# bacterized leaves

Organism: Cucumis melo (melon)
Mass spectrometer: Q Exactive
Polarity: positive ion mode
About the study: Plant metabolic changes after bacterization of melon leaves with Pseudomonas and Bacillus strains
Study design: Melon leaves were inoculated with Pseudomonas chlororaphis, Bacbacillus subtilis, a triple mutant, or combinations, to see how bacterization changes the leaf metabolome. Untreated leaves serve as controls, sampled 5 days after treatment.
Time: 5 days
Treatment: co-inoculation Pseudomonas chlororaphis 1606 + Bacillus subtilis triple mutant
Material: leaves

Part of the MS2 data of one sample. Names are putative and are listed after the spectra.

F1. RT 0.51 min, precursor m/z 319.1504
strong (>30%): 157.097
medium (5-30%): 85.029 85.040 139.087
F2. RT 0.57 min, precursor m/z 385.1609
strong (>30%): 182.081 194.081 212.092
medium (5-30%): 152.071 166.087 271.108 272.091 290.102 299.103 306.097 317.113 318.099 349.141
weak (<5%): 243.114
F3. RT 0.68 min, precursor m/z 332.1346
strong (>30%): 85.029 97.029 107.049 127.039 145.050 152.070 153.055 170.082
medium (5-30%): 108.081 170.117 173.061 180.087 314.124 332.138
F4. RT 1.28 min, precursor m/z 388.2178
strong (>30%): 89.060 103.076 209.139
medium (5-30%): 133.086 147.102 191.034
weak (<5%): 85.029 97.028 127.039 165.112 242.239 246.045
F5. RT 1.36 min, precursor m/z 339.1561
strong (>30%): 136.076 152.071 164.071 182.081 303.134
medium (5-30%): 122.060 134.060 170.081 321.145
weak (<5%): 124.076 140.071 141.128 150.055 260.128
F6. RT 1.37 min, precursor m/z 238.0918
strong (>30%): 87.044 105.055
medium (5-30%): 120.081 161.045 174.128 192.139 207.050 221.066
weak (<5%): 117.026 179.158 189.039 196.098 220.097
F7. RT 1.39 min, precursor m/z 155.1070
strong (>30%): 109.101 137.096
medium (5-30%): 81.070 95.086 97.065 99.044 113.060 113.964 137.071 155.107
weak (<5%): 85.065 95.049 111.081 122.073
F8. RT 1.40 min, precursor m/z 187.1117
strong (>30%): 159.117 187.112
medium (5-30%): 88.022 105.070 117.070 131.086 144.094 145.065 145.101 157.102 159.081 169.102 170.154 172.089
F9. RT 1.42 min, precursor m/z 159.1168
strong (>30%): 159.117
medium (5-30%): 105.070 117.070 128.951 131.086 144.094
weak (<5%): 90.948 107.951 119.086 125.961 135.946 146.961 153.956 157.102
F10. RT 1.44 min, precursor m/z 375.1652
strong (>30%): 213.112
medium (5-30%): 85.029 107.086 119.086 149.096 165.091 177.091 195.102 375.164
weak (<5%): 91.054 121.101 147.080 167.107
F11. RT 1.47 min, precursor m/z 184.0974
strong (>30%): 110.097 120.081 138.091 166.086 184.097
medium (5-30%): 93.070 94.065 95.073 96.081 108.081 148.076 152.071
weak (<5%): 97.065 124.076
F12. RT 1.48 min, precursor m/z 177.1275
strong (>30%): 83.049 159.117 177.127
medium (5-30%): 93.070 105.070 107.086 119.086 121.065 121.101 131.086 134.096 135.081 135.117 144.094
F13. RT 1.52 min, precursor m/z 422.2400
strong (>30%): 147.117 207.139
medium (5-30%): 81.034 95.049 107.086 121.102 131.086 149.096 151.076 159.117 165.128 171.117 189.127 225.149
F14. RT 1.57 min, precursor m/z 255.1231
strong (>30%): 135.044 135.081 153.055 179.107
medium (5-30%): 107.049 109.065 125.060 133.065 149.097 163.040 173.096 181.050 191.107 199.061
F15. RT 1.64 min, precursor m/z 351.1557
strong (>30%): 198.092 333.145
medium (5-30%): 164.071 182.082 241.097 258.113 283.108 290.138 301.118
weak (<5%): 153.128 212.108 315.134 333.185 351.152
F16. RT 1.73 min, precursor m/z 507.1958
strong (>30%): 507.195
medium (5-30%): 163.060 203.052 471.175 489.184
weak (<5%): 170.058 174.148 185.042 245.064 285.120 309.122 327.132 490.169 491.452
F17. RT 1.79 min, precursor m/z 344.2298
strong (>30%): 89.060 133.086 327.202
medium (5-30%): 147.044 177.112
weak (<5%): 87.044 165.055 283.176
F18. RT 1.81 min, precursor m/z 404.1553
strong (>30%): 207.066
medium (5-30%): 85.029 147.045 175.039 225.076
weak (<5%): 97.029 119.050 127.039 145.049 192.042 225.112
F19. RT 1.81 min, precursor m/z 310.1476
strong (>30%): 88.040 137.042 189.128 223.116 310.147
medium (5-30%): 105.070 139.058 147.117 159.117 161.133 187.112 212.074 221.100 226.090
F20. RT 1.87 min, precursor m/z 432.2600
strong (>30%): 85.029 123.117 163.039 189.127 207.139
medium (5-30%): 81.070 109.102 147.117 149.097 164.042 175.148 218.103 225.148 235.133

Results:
F1 (319.1504): Tentative composition C13H23N2O7+.
Fragment ions: 85.029 C4H5O2+; 85.040 C3H5N2O+; 139.087 C7H11N2O+; 157.097 C7H13N2O2+
F2 (385.1609): The ion is C17H25N2O8+. This ion alone may not settle the call.
Fragment ions: 152.071 C8H10NO2+; 166.087 C9H12NO2+; 182.081 C9H12NO3+; 194.081 C10H12NO3+; 212.092 C10H14NO4+; 243.114 C14H15N2O2+; 271.108 C15H15N2O3+; 272.091 C15H14NO4+; 290.102 C15H16NO5+; 299.103 C16H15N2O4+; 306.097 C15H16NO6+; 317.113 C16H17N2O5+; 318.099 C16H16NO6+; 349.141 C17H21N2O6+
F3 (332.1346): The ion is C14H22NO8+. Likely class: Organooxygen compounds.
Fragment ions: 85.029 C4H5O2+; 97.029 C5H5O2+; 107.049 C7H7O+; 127.039 C6H7O3+; 145.050 C6H9O4+; 152.070 C8H10NO2+; 153.055 C8H9O3+; 170.082 C8H12NO3+; 170.117 C9H16NO2+; 173.061 C11H9O2+; 180.087 C6H14NO5+; 314.124 C14H20NO7+; 332.138 precursor
F4 (388.2178): Ion C15H34NO10+, likely [M+NH4]+ of C15H30O10; structure open. Likely class: Organooxygen compounds.
Fragment ions: 85.029 C4H5O2+; 89.060 C4H9O2+; 103.076 C5H11O2+; 133.086 C6H13O3+; 147.102 C7H15O3+; 165.112 C7H17O4+; 191.034 C10H7O4+; 209.139 C9H21O5+
Possible structures for C15H30O10 [M+NH4]+ (probability): COCCOCCOCCOCCOC1OC(CO)C(O)C(O)C1O (in silico), p=22%; not listed, p=78%
F5 (339.1561): The ion is C16H23N2O6+.
Fragment ions: 122.060 C7H8NO+; 134.060 C8H8NO+; 136.076 C8H10NO+; 152.071 C8H10NO2+; 164.071 C9H10NO2+; 170.081 C8H12NO3+; 182.081 C9H12NO3+; 303.134 C16H19N2O4+; 321.145 C16H21N2O5+
F6 (238.0918): Ion C8H16NO7+, likely [M+NH4]+ of C8H12O7; structure open. Likely class: Carboxylic acids and derivatives.
Fragment ions: 87.044 C4H7O2+; 105.055 C4H9O3+; 161.045 C6H9O5+; 207.050 C7H11O7+; 221.066 C8H13O7+
F7 (155.1070): Ion C9H15O2+, likely [M+H]+ of C9H14O2; structure open.
Fragment ions: 81.070 C6H9+; 85.065 C5H9O+; 95.049 C6H7O+; 95.086 C7H11+; 97.065 C6H9O+; 99.044 C5H7O2+; 109.101 C8H13+; 111.081 C7H11O+; 113.060 C6H9O2+; 137.096 C9H13O+; 155.107 precursor
Possible structures for C9H14O2 [M+H]+ (probability): 2-nonen-4-olide, CCCCCC1C=CC(=O)O1, p=43%; 2-butan-2-yl-2,3-dihydropyran-6-one, CCC(C)C1CC=CC(=O)O1, p=5%; 2-butyl-3-methyl-2H-furan-5-one, CCCCC1OC(=O)C=C1C, p=3%; not listed, p=49%
F8 (187.1117): The ion is C13H15O+.
Fragment ions: 105.070 C8H9+; 117.070 C9H9+; 131.086 C10H11+; 145.065 C10H9O+; 145.101 C11H13+; 157.102 C12H13+; 159.081 C11H11O+; 159.117 C12H15+; 169.102 C13H13+; 172.089 C12H12O+•; 187.112 precursor
F9 (159.1168): The ion is C12H15+.
Fragment ions: 105.070 C8H9+; 117.070 C9H9+; 119.086 C9H11+; 131.086 C10H11+; 144.094 C11H12+•; 159.117 precursor
Possible structures for C12H16O [M+H-H2O]+ (probability): 4,6-dimethyl-1,2,3,4-tetrahydronaphthalen-1-ol, Cc1ccc2c(c1)C(C)CCC2O, p=9%; 1,6-dimethyl-3,4-dihydro-2H-naphthalen-1-ol, Cc1ccc2c(c1)CCCC2(C)O, p=9%; 4,5-dimethyl-1,2,3,4-tetrahydronaphthalen-1-ol, Cc1cccc2c1C(C)CCC2O, p=5%; 2,2,5-trimethyl-1,3-dihydroinden-1-ol, Cc1ccc2c(c1)CC(C)(C)C2O, p=3%; not listed, p=74%
F10 (375.1652): Ion C17H27O9+, likely [M+H]+ of C17H26O9; structure open.
Fragment ions: 85.029 C4H5O2+; 91.054 C7H7+; 107.086 C8H11+; 119.086 C9H11+; 147.080 C10H11O+; 149.096 C10H13O+; 165.091 C10H13O2+; 177.091 C11H13O2+; 195.102 C11H15O3+; 213.112 C11H17O4+; 375.164 precursor
F11 (184.0974): Ion C9H14NO3+, likely [M+H]+ of C9H13NO3; structure open.
Fragment ions: 93.070 C7H9+; 94.065 C6H8N+; 96.081 C6H10N+; 108.081 C7H10N+; 110.097 C7H12N+; 120.081 C8H10N+; 138.091 C8H12NO+; 148.076 C9H10NO+; 152.071 C8H10NO2+; 166.086 C9H12NO2+; 184.097 precursor
Possible structures for C9H13NO3 [M+H]+ (probability): 2-(2,5-dimethylpyrrol-1-yl)-3-hydroxypropanoic acid, Cc1ccc(C)n1C(CO)C(=O)O, p=44%; 3-(2,4-dimethyl-1H-pyrrol-3-yl)-2-hydroxypropanoic acid, Cc1c[nH]c(C)c1CC(O)C(=O)O, p=20%; not listed, p=36%
F12 (177.1275): The ion is C12H17O+.
Fragment ions: 83.049 C5H7O+; 93.070 C7H9+; 105.070 C8H9+; 107.086 C8H11+; 119.086 C9H11+; 121.065 C8H9O+; 121.101 C9H13+; 131.086 C10H11+; 135.081 C9H11O+; 135.117 C10H15+; 144.094 C11H12+•; 159.117 C12H15+; 177.127 precursor
F13 (422.2400): Ion C19H36NO9+, likely [M+NH4]+ of C19H32O9; structure open.
Fragment ions: 81.034 C5H5O+; 95.049 C6H7O+; 107.086 C8H11+; 121.102 C9H13+; 131.086 C10H11+; 147.117 C11H15+; 149.096 C10H13O+; 151.076 C9H11O2+; 159.117 C12H15+; 165.128 C11H17O+; 171.117 C13H15+; 189.127 C13H17O+; 207.139 C13H19O2+; 225.149 C13H21O3+
F14 (255.1231): Ion C13H19O5+, likely [M+H]+ of C13H18O5; structure open.
Fragment ions: 107.049 C7H7O+; 109.065 C7H9O+; 125.060 C7H9O2+; 133.065 C9H9O+; 135.044 C8H7O2+; 135.081 C9H11O+; 149.097 C10H13O+; 153.055 C8H9O3+; 173.096 C12H13O+; 179.107 C11H15O2+; 181.050 C9H9O4+; 191.107 C12H15O2+; 199.061 C9H11O5+
F15 (351.1557): Tentative composition C17H23N2O6+.
Fragment ions: 164.071 C9H10NO2+; 182.082 C9H12NO3+; 198.092 C13H12NO+; 212.108 C14H14NO+; 241.097 C14H13N2O2+; 258.113 C15H16NO3+; 283.108 C16H15N2O3+; 290.138 C16H20NO4+; 301.118 C16H17N2O4+; 333.145 C17H21N2O5+; 351.152 precursor
F16 (507.1958): Ion C22H32N2NaO10+, likely [M+Na]+ of C22H32N2O10; structure open.
Fragment ions: 163.060 C6H11O5+; 170.058 C9H9NNaO+; 185.042 C6H10NaO5+; 203.052 C6H12NaO6+; 245.064 C8H14NaO7+; 285.120 C14H18N2NaO3+; 309.122 C16H18N2NaO3+; 327.132 C16H20N2NaO4+; 489.184 C22H30N2NaO9+; 490.169 C22H29NNaO10+; 507.195 precursor
F17 (344.2298): Best structure, with high confidence: heptaethylene glycol, OCCOCCOCCOCCOCCOCCOCCO (C14H30O8, [M+NH4]+). Likely class: Organooxygen compounds.
Fragment ions: 89.060 C4H9O2+; 133.086 C6H13O3+; 147.044 C9H7O2+; 177.112 C8H17O4+; 327.202 C14H31O8+
Possible structures for C14H30O8 [M+NH4]+ (probability): heptaethylene glycol, OCCOCCOCCOCCOCCOCCOCCO, p=96%; not listed, p=4%
F18 (404.1553): Ion C17H26NO10+, likely [M+NH4]+ of C17H22O10; structure open. Likely class: Organooxygen compounds.
Fragment ions: 85.029 C4H5O2+; 147.045 C9H7O2+; 175.039 C10H7O3+; 207.066 C11H11O4+; 225.076 C11H13O5+
Possible structures for C17H22O10 [M+NH4]+ (probability): Sinapic acid O-glucoside, COc1cc(C=CC(=O)O)cc(OC)c1OC1OC(CO)C(O)C(O)C1O, p=44%; Sinapoylhexoside, COc1cc(C=CC(=O)OC2OC(CO)C(O)C(O)C2O)cc(OC)c1O, p=40%; not listed, p=16%
F19 (310.1476): The ion is C16H24NO3S+.
Fragment ions: 88.040 C3H6NO2+; 105.070 C8H9+; 137.042 C8H9S+; 139.058 C8H11S+; 147.117 C11H15+; 159.117 C12H15+; 161.133 C12H17+; 187.112 C13H15O+; 189.128 C13H17O+; 212.074 C10H14NO2S+; 221.100 C13H17OS+; 223.116 C13H19OS+; 226.090 C11H16NO2S+; 310.147 precursor
F20 (432.2600): Ion C21H38NO8+, likely [M+NH4]+ of C21H34O8; structure open.
Fragment ions: 81.070 C6H9+; 85.029 C4H5O2+; 109.102 C8H13+; 123.117 C9H15+; 147.117 C11H15+; 149.097 C10H13O+; 163.039 C9H7O3+; 175.148 C13H19+; 189.127 C13H17O+; 207.139 C13H19O2+; 218.103 C9H16NO5+; 225.148 C13H21O3+; 235.133 C14H19O3+
